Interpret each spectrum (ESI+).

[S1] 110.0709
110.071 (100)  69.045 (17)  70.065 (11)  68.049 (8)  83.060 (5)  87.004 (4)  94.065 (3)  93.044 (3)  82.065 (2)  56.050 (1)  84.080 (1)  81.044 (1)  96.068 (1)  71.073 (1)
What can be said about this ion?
Composition C5H8N3+; not identified further. Elutes at 716 s.
Assigned peaks: 56.050 C3H6N+ (C2H2N2 lost); 68.049 C4H6N+ (CH2N2 lost); 69.045 C3H5N2+ (C2H3N lost); 70.065 C4H8N+ (CN2 lost); 81.044 C4H5N2+ (CH3N lost); 83.060 C4H7N2+ (HCN lost); 93.044 C5H5N2+ (NH3 lost); 110.071 C5H8N3+ precursor

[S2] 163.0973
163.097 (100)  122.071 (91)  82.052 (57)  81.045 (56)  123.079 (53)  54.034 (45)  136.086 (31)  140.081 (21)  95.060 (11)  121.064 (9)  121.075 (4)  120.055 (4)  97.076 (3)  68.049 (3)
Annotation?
Composition C8H11N4+; not identified further. Elutes at 717 s.
Assigned peaks: 54.034 C3H4N+; 81.045 C4H5N2+ (C4H6N2 lost); 95.060 C5H7N2+ (C3H4N2 lost); 120.055 C6H6N3+ (C2H5N lost); 121.075 C7H9N2+ (CH2N2 lost); 122.071 C6H8N3+ (C2H3N lost); 123.079 C6H9N3+•; 136.086 C7H10N3+ (HCN lost); 163.097 C8H11N4+ precursor

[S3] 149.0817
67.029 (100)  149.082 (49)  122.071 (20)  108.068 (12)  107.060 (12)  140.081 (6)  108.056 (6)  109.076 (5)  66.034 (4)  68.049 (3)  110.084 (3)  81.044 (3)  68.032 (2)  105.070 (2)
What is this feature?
Composition C7H9N4+; not identified further. Elutes at 717 s.
Assigned peaks: 66.034 C4H4N+ (C3H5N3 lost); 67.029 C3H3N2+ (C4H6N2 lost); 107.060 C6H7N2+ (CH2N2 lost); 108.056 C5H6N3+ (C2H3N lost); 108.068 C6H8N2+•; 109.076 C6H9N2+ (CN2 lost); 122.071 C6H8N3+ (HCN lost); 149.082 C7H9N4+ precursor

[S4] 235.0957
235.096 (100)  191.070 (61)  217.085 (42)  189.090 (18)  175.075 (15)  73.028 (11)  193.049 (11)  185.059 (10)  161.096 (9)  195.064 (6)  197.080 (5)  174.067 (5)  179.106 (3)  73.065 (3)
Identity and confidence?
C13H15O4+; most likely C13H14O4 as [M+H]+. No structure assigned. Elutes at 718 s.
Assigned peaks: 73.028 C3H5O2+; 73.065 C4H9O+; 161.096 C11H13O+ (C2H2O3 lost); 175.075 C11H11O2+ (C2H4O2 lost); 179.106 C11H15O2+ (C2O2 lost); 185.059 C12H9O2+ (CH6O2 lost); 189.090 C12H13O2+ (CH2O2 lost); 191.070 C11H11O3+ (C2H4O lost); 193.049 C10H9O4+ (C3H6 lost); 195.064 C10H11O4+ (C3H4 lost); 197.080 C10H13O4+ (C3H2 lost); 217.085 C13H13O3+ (H2O lost); 235.096 C13H15O4+ precursor

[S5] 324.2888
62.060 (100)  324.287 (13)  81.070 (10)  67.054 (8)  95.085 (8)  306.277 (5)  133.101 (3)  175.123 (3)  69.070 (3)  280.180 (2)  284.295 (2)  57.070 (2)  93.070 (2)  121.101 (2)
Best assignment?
[M+H]+ of NAE 18:2, C20H37NO2. Elutes at 718 s.
Assigned peaks: 62.060 C2H8NO+; 67.054 C5H7+; 81.070 C6H9+; 95.085 C7H11+; 306.277 C20H36NO+ (H2O lost); 324.287 C20H38NO2+ precursor

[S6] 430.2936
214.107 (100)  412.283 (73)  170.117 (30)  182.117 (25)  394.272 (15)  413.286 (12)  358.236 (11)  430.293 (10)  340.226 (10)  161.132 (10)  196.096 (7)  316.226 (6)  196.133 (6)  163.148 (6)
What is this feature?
Level 2: C26H39NO4 | [M+H]+ | CCC(C)c1c(O)c(C(=O)C2C3C(C)CC(C)CC3C=CC2C2(C)OC2C)c(O)n1C. Elutes at 719 s.
Assigned peaks: 161.132 C12H17+; 163.148 C12H19+; 170.117 C9H16NO2+ (piece *c1c(O)c(C(C)CC)n(C)c1O); 182.117 C10H16NO2+; 196.096 C10H14NO3+ (piece *C(=O)c1c(O)c(C(C)CC)n(C)c1O); 196.133 C11H18NO2+; 214.107 C10H16NO4+; 316.226 C20H30NO2+; 340.226 C22H30NO2+ (C4H10O2 lost); 358.236 C22H32NO3+ (piece *C1C=CC2CC(C)CC(C)C2C1C(=O)c1c(O)c(C(C)CC)n(C)c1O); 394.272 C26H36NO2+ (2 H2O lost); 412.283 C26H38NO3+ (H2O lost); 430.293 C26H40NO4+ precursor

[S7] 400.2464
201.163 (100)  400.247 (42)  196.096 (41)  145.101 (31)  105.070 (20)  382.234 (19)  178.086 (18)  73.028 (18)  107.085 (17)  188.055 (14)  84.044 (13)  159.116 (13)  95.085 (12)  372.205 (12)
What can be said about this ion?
Tentative: Altersetin (C24H33NO4, [M+H]+), C12CCC(C)CC1C=CC(C=CC=CC)C2(C)C(O)=C1C(=O)C(C(C)O)N=C1O, or a close isomer. Alternative with the same formula: CC=CC=CC1C=CC2CC(C)CCC2C1(C)C(=O)c1c(O)[nH]c(C(C)O)c1O. Elutes at 719 s.
Assigned peaks: 84.044 C4H6NO+; 95.085 C7H11+; 105.070 C8H9+; 107.085 C8H11+; 145.101 C11H13+; 159.116 C12H15+; 178.086 C10H12NO2+; 196.096 C10H14NO3+; 201.163 C15H21+; 400.247 C24H34NO4+ precursor

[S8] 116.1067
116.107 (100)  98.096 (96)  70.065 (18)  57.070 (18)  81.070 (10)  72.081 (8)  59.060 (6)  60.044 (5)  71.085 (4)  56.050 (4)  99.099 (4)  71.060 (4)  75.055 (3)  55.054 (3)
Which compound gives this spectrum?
Composition C6H14NO+; not identified further. Elutes at 720 s.
Assigned peaks: 56.050 C3H6N+ (C3H8O lost); 57.070 C4H9+ (C2H5NO lost); 60.044 C2H6NO+ (C4H8 lost); 70.065 C4H8N+ (C2H6O lost); 71.085 C5H11+ (CH3NO lost); 72.081 C4H10N+ (C2H4O lost); 81.070 C6H9+ (H2O + NH3 lost); 98.096 C6H12N+ (H2O lost); 116.107 C6H14NO+ precursor

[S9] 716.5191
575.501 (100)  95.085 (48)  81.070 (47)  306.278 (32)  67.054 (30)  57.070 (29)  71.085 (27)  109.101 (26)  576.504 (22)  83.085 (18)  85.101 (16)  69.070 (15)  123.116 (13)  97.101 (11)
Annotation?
Lipid: PE 34:2 (C39H74NO8P, [M+H]+). Elutes at 720 s.
Assigned peaks: 57.070 C4H9+; 67.054 C5H7+; 69.070 C5H9+; 71.085 C5H11+; 81.070 C6H9+; 83.085 C6H11+; 85.101 C6H13+; 95.085 C7H11+; 97.101 C7H13+; 109.101 C8H13+; 123.116 C9H15+; 306.278 C20H36NO+; 575.501 C37H67O4+

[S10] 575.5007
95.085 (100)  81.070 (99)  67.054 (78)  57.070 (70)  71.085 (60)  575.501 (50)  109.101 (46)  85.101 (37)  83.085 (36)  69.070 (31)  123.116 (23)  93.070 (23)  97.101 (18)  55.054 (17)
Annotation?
Composition C37H67O4+; not identified further. Class: Glycerolipids. Elutes at 722 s.
Assigned peaks: 55.054 C4H7+; 57.070 C4H9+; 67.054 C5H7+; 69.070 C5H9+; 71.085 C5H11+; 81.070 C6H9+; 83.085 C6H11+; 85.101 C6H13+; 93.070 C7H9+; 95.085 C7H11+; 97.101 C7H13+; 109.101 C8H13+; 123.116 C9H15+; 575.501 C37H67O4+ precursor

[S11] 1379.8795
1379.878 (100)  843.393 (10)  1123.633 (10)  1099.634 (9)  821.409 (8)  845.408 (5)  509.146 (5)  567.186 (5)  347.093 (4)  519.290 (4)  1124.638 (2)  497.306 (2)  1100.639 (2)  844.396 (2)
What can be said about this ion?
Unassigned. Elutes at 724 s.

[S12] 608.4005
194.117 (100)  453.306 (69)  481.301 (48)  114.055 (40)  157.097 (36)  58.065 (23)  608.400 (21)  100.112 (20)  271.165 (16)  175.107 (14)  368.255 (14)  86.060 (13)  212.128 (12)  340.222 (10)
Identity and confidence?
C31H54N5O7+; most likely C31H53N5O7 as [M+H]+. No structure assigned. Class: Peptidomimetics. Elutes at 727 s.
Assigned peaks: 58.065 C3H8N+; 86.060 C4H8NO+; 100.112 C6H14N+; 114.055 C5H8NO2+; 157.097 C7H13N2O2+; 175.107 C7H15N2O3+; 194.117 C11H16NO2+; 212.128 C11H18NO3+; 271.165 C13H23N2O4+; 340.222 C17H30N3O4+; 453.306 C23H41N4O5+; 481.301 C24H41N4O6+; 608.400 C31H54N5O7+ precursor
Possible structures for C31H53N5O7 [M+H]+ (probability): 7% CCC(C)C1NC(=O)C2CCCN2C(=O)C(C(C)CC)OC(=O)CCNC(=O)C(C)N(C)C(=O)C(C(C)CC)N(C)C1=O; 6% CCC(C)C1N=C(O)C2CCCN2C(=O)C(CC(C)C)OC(=O)CCN=C(O)C(C)N(C)C(=O)C(C(C)CC)N(C)C1=O; 87% none of these

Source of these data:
MS platform: Q Exactive
Run type: medium control
Time: 3 weeks
Extract: ethyl acetate
Method: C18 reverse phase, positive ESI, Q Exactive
Material: fungal culture extract
Title: Chemical and Genetic Fungal Diversity
Tags: LCMS, ALTERNARIA
